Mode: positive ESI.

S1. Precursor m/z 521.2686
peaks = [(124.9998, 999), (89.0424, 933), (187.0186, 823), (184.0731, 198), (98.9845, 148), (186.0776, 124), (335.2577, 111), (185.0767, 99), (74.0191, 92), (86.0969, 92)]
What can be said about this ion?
Not annotated. CE 27.5.

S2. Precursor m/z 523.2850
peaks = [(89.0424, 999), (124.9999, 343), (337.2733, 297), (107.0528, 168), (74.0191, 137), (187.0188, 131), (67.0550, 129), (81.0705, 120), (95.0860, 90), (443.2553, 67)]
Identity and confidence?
No confident match or formula. CE 27.5.

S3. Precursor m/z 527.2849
peaks = [(291.1952, 999, "C18H27O3+"), (67.0550, 458, "C5H7+"), (81.0705, 336, "C6H9+"), (79.0549, 303, "C6H7+"), (81.0342, 302, "C5H5O+"), (55.0551, 297, "C4H7+"), (97.0288, 282, "C5H5O2+"), (365.2322, 278, "C21H33O5+"), (69.0343, 258, "C4H5O+"), (69.0706, 254, "C5H9+")]
Identity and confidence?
Ion formula C27H43O10+; adduct and structure open. CE 27.5.

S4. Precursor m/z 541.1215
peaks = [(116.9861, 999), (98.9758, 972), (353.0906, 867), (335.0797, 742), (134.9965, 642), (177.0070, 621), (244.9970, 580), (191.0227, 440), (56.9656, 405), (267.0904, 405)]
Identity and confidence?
No annotation. CE 27.5.

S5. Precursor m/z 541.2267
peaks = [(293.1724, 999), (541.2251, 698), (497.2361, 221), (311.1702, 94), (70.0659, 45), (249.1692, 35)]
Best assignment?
Unassigned. CE 27.5.

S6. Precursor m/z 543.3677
peaks = [(543.3677, 999, "C33H51O6+ precursor"), (67.0550, 327, "C5H7+"), (81.0705, 282, "C6H9+"), (79.0549, 246, "C6H7+"), (525.3571, 246, "C33H49O5+"), (91.0547, 212, "C7H7+"), (55.0551, 202, "C4H7+"), (105.0702, 202, "C8H9+"), (93.0703, 182, "C7H9+"), (95.0860, 176, "C7H11+")]
Annotation?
Ion formula C33H51O6+; adduct and structure open. CE 27.5.

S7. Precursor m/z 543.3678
peaks = [(543.3674, 999, "C33H51O6+ precursor"), (67.0550, 282, "C5H7+"), (81.0705, 248, "C6H9+"), (525.3569, 216, "C33H49O5+"), (79.0548, 198, "C6H7+"), (91.0547, 192, "C7H7+"), (105.0702, 186, "C8H9+"), (93.0703, 184, "C7H9+"), (55.0551, 181, "C4H7+"), (131.0856, 173, "C10H11+")]
Best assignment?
Ion formula C33H51O6+; adduct and structure open. CE 27.5.

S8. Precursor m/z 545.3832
peaks = [(545.3837, 999, "C33H53O6+ precursor"), (67.0550, 632, "C5H7+"), (81.0705, 606, "C6H9+"), (527.3730, 579, "C33H51O5+"), (79.0549, 443, "C6H7+"), (91.0547, 407, "C7H7+"), (93.0704, 395, "C7H9+"), (95.0860, 388, "C7H11+"), (105.0702, 340, "C8H9+"), (55.0551, 331, "C4H7+")]
What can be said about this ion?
Ion formula C33H53O6+; adduct and structure open. CE 27.5.

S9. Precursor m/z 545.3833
peaks = [(545.3839, 999, "C33H53O6+ precursor"), (67.0550, 730, "C5H7+"), (81.0705, 707, "C6H9+"), (527.3725, 655, "C33H51O5+"), (93.0704, 493, "C7H9+"), (79.0549, 477, "C6H7+"), (95.0860, 476, "C7H11+"), (91.0548, 456, "C7H7+"), (55.0551, 415, "C4H7+"), (105.0702, 349, "C8H9+")]
Which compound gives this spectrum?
Ion formula C33H53O6+; adduct and structure open. CE 27.5.

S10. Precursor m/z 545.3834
peaks = [(545.3838, 999, "C33H53O6+ precursor"), (67.0550, 756, "C5H7+"), (81.0705, 717, "C6H9+"), (527.3731, 634, "C33H51O5+"), (79.0549, 483, "C6H7+"), (95.0860, 443, "C7H11+"), (93.0703, 437, "C7H9+"), (55.0551, 416, "C4H7+"), (91.0547, 384, "C7H7+"), (107.0859, 372, "C8H11+")]
Which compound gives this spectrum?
Ion formula C33H53O6+; adduct and structure open. CE 27.5.

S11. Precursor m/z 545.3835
peaks = [(545.3834, 999, "C33H53O6+ precursor"), (67.0550, 698, "C5H7+"), (81.0705, 662, "C6H9+"), (79.0549, 613, "C6H7+"), (93.0704, 600, "C7H9+"), (91.0548, 503, "C7H7+"), (211.1326, 441, "C12H19O3+"), (81.0341, 434, "C5H5O+"), (193.1224, 396, "C12H17O2+"), (95.0860, 395, "C7H11+")]
What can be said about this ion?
Ion formula C33H53O6+; adduct and structure open. CE 27.5.

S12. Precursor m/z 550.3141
peaks = [(184.0733, 999, "C5H15NO4P+"), (86.0970, 311, "C5H12N+"), (125.0000, 197, "C2H6O4P+"), (60.0816, 63, "C3H10N+"), (104.1074, 48, "C5H14NO+")]
What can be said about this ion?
Ion formula C26H49NO9P+; adduct and structure open. Likely class: Glycerophospholipids. CE 27.5.

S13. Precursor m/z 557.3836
peaks = [(539.3736, 999, "C34H51O5+"), (557.3869, 565, "C34H53O6+ precursor"), (81.0705, 559, "C6H9+"), (67.0550, 540, "C5H7+"), (95.0860, 480, "C7H11+"), (93.0703, 436, "C7H9+"), (79.0549, 424, "C6H7+"), (91.0548, 410, "C7H7+"), (105.0703, 408, "C8H9+"), (98.9845, 348)]
Annotation?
Ion formula C34H53O6+; adduct and structure open. CE 27.5.

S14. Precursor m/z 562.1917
peaks = [(177.0546, 999, "C10H9O3+"), (314.1383, 629, "C18H20NO4+"), (145.0283, 483, "C9H5O2+"), (121.0649, 328, "C8H9O+"), (117.0336, 149, "C8H5O+"), (85.0290, 73, "C4H5O2+"), (127.0390, 56, "C6H7O3+"), (93.0704, 55, "C7H9+"), (149.0596, 50, "C9H9O2+"), (386.1446, 50, "C17H24NO9+")]
Annotation?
C27H32NO12+; most likely C27H31NO12 as [M+H]+. No structure assigned. Likely class: Organooxygen compounds. CE 27.5.

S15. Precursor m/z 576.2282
peaks = [(149.0233, 999, "C8H5O3+"), (293.1381, 585, "C16H21O5+"), (55.0551, 172, "C4H7+"), (203.0703, 149, "C12H11O3+"), (175.0754, 127, "C11H11O2+"), (221.0806, 90, "C12H13O4+"), (275.1276, 89, "C16H19O4+"), (70.0659, 72), (73.0656, 70, "C4H9O+"), (311.1270, 61)]
Identity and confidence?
C25H38NO14+; most likely C25H34O14 as [M+NH4]+. No structure assigned. CE 27.5.

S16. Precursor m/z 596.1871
peaks = [(148.0755, 999, "C9H10NO+"), (313.1177, 785, "C17H17N2O4+"), (120.0809, 378, "C8H10N+"), (301.1181, 330, "C16H17N2O4+"), (252.0863, 323, "C12H14NO5+"), (448.1864, 152, "C25H26N3O5+"), (295.1075, 145, "C17H15N2O3+"), (267.1127, 120, "C16H15N2O2+"), (60.0452, 107, "C2H6NO+"), (239.1181, 96, "C15H15N2O+")]
Which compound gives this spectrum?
C29H30N3O11+; most likely C29H29N3O11 as [M+H]+. No structure assigned. CE 27.5.

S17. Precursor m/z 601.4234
peaks = [(221.1535, 999, "C14H21O2+"), (165.0909, 604, "C10H13O2+"), (119.0856, 575, "C9H11+"), (93.0704, 493, "C7H9+"), (105.0702, 452, "C8H9+"), (601.4247, 362, "C40H57O4+ precursor"), (145.1012, 348, "C11H13+"), (147.0802, 315, "C10H11O+"), (81.0705, 304, "C6H9+"), (91.0547, 277, "C7H7+")]
What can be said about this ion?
Ion formula C40H57O4+; adduct and structure open. Likely class: Prenol lipids. CE 27.5.

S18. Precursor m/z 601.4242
peaks = [(119.0857, 999, "C9H11+"), (121.1013, 957, "C9H13+"), (107.0859, 865, "C8H11+"), (105.0703, 860, "C8H9+"), (93.0704, 804, "C7H9+"), (145.1012, 775, "C11H13+"), (167.1066, 720, "C10H15O2+"), (133.1012, 659, "C10H13+"), (91.0547, 594, "C7H7+"), (157.1011, 556, "C12H13+")]
Best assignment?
Ion formula C40H57O4+; adduct and structure open. Likely class: Prenol lipids. CE 27.5.

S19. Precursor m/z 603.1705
peaks = [(399.1073, 999, "C21H19O8+"), (355.0810, 658, "C19H15O7+"), (153.0182, 623, "C7H5O4+"), (381.0960, 303), (273.0756, 178, "C15H13O5+"), (85.0290, 151, "C4H5O2+"), (127.0391, 149, "C6H7O3+"), (315.1335, 133), (81.0341, 104, "C5H5O+"), (69.0341, 87, "C4H5O+")]
Annotation?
C29H31O14+; most likely C29H30O14 as [M+H]+. No structure assigned. CE 27.5.

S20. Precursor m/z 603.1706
peaks = [(381.0968, 999, "C21H17O7+"), (399.1073, 913, "C21H19O8+"), (355.0809, 427, "C19H15O7+"), (153.0182, 274, "C7H5O4+"), (85.0290, 155, "C4H5O2+"), (127.0391, 125, "C6H7O3+"), (69.0342, 93, "C4H5O+"), (81.0341, 74, "C5H5O+"), (109.0287, 61, "C6H5O2+"), (187.0602, 59, "C8H11O5+")]
What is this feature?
C29H31O14+; most likely C29H30O14 as [M+H]+. No structure assigned. CE 27.5.

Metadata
Species named by the depositors: Vachellia farnesiana
Instrument: Q Exactive
Dataset: Reference metabolome of Vachellia farnesiana, several tissues, redundant spectra removed
